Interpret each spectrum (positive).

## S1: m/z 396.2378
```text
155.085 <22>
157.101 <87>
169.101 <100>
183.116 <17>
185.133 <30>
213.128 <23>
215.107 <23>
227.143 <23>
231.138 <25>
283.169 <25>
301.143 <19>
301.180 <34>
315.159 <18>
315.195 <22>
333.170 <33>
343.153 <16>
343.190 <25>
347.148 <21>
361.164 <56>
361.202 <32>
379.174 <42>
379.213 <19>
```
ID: Composition C21H34NO6+; not identified further. Confidence 0.90. Elutes at 8.0 min.

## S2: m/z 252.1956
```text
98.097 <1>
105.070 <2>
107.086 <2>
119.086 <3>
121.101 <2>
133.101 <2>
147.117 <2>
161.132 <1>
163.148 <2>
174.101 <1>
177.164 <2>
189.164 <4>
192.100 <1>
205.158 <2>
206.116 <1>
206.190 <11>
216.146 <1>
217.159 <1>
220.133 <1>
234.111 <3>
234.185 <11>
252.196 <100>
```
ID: Composition C15H26NO2+; not identified further. Confidence 1.00. Elutes at 4.6 min.

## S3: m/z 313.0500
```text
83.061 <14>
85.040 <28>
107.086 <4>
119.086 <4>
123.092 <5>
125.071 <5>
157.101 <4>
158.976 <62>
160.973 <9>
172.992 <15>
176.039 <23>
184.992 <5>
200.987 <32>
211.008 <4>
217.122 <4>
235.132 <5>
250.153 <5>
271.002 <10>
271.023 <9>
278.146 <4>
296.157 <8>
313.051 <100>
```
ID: Ion C14H15Cl2N2O2+, likely [M+H]+ of C14H14Cl2N2O2; structure open. Likely class: Benzene and substituted derivatives. Confidence 0.98. Elutes at 7.4 min.

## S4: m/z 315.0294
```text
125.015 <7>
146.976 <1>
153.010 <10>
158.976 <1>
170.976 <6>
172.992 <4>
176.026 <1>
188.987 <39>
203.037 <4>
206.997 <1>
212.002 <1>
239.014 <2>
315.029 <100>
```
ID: Ion C13H13Cl2N2O3+, likely [M+H]+ of C13H12Cl2N2O3; structure open. Likely class: Benzene and substituted derivatives. Confidence 0.98. Elutes at 5.6 min.
Candidates for C13H12Cl2N2O3 [M+H]+, with the chance of each: O=C(CO)OC(Cn1ccnc1)c1ccc(Cl)cc1Cl (in silico) 17%; 2-[1-(2,4-dichlorophenyl)-2-imidazol-1-ylethoxy]acetic acid, O=C(O)COC(Cn1ccnc1)c1ccc(Cl)cc1Cl 8%; not listed 75%

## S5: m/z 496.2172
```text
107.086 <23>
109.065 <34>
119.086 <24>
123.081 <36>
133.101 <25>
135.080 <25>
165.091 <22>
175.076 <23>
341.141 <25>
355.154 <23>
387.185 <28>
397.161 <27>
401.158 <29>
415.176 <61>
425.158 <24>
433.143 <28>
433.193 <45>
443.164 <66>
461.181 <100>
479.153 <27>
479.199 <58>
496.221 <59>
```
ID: Fragments: 461.181 C24H29O9+, 415.176 C23H27O7+, 109.065 C7H9O+. Ion C24H34NO10+, likely [M+NH4]+ of C24H30O10; structure open. Confidence 0.94. Elutes at 5.8 min.

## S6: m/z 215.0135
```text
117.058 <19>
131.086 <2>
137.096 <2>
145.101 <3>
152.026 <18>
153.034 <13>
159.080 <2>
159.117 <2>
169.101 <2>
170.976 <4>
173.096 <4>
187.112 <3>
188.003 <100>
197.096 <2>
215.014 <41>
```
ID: Ion C9H9Cl2N2+, likely [M+H]+ of C9H8Cl2N2; structure open. Likely class: Benzene and substituted derivatives. Confidence 0.98. Elutes at 6.9 min.

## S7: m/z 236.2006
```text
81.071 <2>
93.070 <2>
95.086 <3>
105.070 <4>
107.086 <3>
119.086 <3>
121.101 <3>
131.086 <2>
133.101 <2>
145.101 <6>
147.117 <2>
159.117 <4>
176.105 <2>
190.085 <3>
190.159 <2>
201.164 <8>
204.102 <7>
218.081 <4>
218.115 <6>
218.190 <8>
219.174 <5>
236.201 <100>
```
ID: Composition C15H26NO+; not identified further. Confidence 0.96. Elutes at 4.6 min.

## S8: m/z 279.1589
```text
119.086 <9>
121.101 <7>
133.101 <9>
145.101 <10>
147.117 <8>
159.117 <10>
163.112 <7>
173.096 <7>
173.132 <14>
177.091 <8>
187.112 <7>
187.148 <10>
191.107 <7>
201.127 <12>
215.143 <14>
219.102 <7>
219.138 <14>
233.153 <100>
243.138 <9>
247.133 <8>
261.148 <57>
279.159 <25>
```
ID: Peaks explained: 261.148 C16H21O3+, 233.153 C15H21O2+. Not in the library, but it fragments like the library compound (CC(C(=O)O)=C1CCC2(C)CCC(O)C(C)C2C1=O) offset by +12.0000 = +C. 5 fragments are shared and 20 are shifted. Formula C16H22O4, [M+H]+. The scaffold is a hypothesis. Elutes at 7.8 min.

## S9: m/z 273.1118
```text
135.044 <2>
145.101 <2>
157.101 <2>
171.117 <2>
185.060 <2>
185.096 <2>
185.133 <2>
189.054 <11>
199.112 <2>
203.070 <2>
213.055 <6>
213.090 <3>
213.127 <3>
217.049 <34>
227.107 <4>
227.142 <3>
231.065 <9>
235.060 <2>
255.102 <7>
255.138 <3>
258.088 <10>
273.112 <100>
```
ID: Peaks explained: 217.049 C12H9O4+, 189.054 C11H9O3+. Composition C16H17O4+; not identified further. Confidence 1.00. Elutes at 8.4 min.

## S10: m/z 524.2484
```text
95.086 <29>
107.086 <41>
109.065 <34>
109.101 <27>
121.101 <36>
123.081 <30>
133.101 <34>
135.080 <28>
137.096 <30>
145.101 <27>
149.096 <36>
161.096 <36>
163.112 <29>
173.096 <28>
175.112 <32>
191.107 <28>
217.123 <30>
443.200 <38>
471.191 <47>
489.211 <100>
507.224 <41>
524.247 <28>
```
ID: Fragments: 507.224 C26H35O10+, 489.211 C26H33O9+, 217.123 C14H17O2+, 175.112 C12H15O+, 109.065 C7H9O+, 107.086 C8H11+. Composition C26H38NO10+; not identified further. Confidence 1.00. Elutes at 7.4 min.

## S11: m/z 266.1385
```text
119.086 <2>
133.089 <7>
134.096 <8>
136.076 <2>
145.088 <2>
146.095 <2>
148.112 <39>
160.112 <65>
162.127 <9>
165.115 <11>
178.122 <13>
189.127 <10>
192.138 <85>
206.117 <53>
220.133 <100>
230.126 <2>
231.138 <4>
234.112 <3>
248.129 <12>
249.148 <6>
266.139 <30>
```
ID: [M+H]+ of C14H19NO4; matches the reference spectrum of COCC(=O)N(c1c(C)cccc1C)C(C)C(=O)O. Regioisomers cannot be ruled out by MS2. Elutes at 6.7 min.

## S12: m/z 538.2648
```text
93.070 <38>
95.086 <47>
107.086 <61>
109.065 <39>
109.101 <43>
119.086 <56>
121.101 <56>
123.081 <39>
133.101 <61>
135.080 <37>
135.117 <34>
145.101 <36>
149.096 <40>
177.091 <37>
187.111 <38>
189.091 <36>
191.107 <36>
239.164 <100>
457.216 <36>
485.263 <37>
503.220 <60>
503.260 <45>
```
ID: Main product ions: 239.164 C14H23O3+, 107.086 C8H11+. Composition C27H40NO10+; not identified further. Confidence 0.92. Elutes at 8.2 min.

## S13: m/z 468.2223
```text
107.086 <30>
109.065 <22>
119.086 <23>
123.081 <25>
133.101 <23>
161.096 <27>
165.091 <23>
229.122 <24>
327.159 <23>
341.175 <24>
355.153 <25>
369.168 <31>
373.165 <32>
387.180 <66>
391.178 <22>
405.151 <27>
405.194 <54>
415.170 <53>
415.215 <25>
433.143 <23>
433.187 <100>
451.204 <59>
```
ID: Ion C23H34NO9+, likely [M+NH4]+ of C23H30O9; structure open. Confidence 0.97. Elutes at 6.7 min.

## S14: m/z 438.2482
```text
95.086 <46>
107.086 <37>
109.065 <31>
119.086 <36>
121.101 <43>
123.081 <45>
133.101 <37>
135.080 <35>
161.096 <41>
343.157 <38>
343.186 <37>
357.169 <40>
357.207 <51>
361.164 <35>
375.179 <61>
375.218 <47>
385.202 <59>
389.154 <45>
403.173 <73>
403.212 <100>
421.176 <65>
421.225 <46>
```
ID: Ion C23H36NO7+, likely [M+NH4]+ of C23H32O7; structure open. Confidence 0.93. Elutes at 8.2 min.

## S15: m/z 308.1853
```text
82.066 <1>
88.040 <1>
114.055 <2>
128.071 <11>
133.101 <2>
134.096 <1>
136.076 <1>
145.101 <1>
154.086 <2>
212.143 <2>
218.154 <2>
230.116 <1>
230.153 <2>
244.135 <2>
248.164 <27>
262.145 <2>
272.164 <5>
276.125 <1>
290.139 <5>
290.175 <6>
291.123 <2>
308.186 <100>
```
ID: Ion C17H26NO4+, likely [M+H]+ of C17H25NO4; structure open. Confidence 0.76. Elutes at 5.2 min.

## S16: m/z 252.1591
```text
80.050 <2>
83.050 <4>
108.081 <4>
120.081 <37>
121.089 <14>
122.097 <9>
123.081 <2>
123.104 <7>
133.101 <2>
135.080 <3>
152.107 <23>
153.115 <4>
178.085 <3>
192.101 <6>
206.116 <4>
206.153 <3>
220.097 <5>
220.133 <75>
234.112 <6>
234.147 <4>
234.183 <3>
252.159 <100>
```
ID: Ion C14H22NO3+, likely [M+H]+ of C14H21NO3; structure open. Confidence 0.86. Elutes at 5.0 min.

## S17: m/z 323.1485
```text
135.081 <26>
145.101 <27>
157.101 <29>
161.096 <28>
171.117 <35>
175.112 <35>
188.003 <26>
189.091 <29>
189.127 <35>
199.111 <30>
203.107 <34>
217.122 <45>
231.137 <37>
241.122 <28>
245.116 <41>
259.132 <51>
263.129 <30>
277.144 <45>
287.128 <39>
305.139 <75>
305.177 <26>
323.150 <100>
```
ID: Peaks explained: 305.139 C17H21O5+, 287.128 C17H19O4+, 277.144 C16H21O4+, 259.132 C16H19O3+, 231.137 C15H19O2+, 217.122 C14H17O2+. Composition C17H23O6+; not identified further. Confidence 1.00. Elutes at 5.5 min.

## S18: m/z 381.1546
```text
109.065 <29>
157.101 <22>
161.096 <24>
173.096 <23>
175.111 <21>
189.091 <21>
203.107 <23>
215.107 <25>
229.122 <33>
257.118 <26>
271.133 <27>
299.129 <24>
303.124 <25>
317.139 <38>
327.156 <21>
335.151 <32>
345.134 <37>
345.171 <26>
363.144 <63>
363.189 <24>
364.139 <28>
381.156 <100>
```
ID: Best ion formula, uncertain: C19H25O8+. Confidence 0.81. Elutes at 5.0 min.

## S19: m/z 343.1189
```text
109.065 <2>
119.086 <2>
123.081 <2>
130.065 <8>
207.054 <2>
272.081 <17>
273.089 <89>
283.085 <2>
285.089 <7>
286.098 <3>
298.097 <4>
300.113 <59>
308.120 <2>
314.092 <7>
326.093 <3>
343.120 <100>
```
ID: Main product ions: 314.092 C19H12N3O2+, 300.113 C19H14N3O+, 272.081 C17H10N3O+, 130.065 C9H8N+. Composition C20H15N4O2+; not identified further. Confidence 0.96. Elutes at 4.6 min.

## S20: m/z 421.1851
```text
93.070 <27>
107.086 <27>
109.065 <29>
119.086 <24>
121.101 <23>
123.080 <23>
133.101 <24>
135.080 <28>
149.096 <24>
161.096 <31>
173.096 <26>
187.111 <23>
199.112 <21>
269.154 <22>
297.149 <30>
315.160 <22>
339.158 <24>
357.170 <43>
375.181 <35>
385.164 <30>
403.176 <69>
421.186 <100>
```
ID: Ion C22H29O8+, likely [M+H]+ of C22H28O8; structure open. Confidence 0.84. Elutes at 6.2 min.
Candidates for C22H28O8 [M+H]+, with the chance of each: CC1CC12C(=O)C1=C(C(=O)C2O)C2(C)CCCC(C)(CC(=O)O)C2C(O)C1OC=O 10%; not listed 90%

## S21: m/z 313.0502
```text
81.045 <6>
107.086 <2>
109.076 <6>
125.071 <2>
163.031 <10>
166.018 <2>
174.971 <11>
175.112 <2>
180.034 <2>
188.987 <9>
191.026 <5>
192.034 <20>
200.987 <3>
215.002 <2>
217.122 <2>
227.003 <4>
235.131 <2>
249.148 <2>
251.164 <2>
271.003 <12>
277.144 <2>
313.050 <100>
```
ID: Assigned ions: 271.003 C11H9Cl2N2O2+, 192.034 C8H12Cl2N+, 174.971 C7H5Cl2O+, 163.031 C10H8Cl+. Ion C14H15Cl2N2O2+, likely [M+H]+ of C14H14Cl2N2O2; structure open. Likely class: Benzene and substituted derivatives. Confidence 0.98. Elutes at 6.1 min.

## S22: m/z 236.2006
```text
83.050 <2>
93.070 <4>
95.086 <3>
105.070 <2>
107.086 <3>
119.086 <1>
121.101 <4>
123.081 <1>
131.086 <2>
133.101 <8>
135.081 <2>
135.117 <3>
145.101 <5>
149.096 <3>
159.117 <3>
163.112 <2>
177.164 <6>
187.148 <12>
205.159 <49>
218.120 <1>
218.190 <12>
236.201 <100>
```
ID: Composition C15H26NO+; not identified further. Confidence 0.98. Elutes at 6.6 min.

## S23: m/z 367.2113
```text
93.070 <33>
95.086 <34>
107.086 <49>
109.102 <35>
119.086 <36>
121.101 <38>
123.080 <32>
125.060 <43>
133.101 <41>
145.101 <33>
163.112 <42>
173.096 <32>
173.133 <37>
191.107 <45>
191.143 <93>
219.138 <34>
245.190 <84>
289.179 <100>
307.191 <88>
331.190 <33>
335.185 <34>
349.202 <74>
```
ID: Composition C20H31O6+; not identified further. Confidence 0.99. Elutes at 8.4 min.

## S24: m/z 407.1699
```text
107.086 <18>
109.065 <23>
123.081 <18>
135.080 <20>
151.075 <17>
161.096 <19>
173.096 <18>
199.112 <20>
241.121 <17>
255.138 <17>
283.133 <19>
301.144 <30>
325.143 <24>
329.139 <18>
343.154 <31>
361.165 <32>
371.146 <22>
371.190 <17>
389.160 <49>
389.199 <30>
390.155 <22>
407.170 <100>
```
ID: Peaks explained: 389.160 C21H25O7+, 361.165 C20H25O6+, 343.154 C20H23O5+, 325.143 C20H21O4+, 301.144 C18H21O4+, 109.065 C7H9O+. Composition C21H27O8+; not identified further. Likely class: Prenol lipids. Confidence 1.00. Elutes at 5.8 min.

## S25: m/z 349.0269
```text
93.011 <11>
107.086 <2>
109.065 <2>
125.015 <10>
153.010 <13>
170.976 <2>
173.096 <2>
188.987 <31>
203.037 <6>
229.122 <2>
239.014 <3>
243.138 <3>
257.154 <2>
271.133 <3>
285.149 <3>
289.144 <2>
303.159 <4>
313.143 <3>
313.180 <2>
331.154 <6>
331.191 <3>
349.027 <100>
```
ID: Ion C14H16Cl3N2O2+, likely [M+H]+ of C14H15Cl3N2O2; structure open. Confidence 0.92. Elutes at 6.5 min.

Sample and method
Source given for the study: environmental samples
Acquired on: Q Exactive
Preparation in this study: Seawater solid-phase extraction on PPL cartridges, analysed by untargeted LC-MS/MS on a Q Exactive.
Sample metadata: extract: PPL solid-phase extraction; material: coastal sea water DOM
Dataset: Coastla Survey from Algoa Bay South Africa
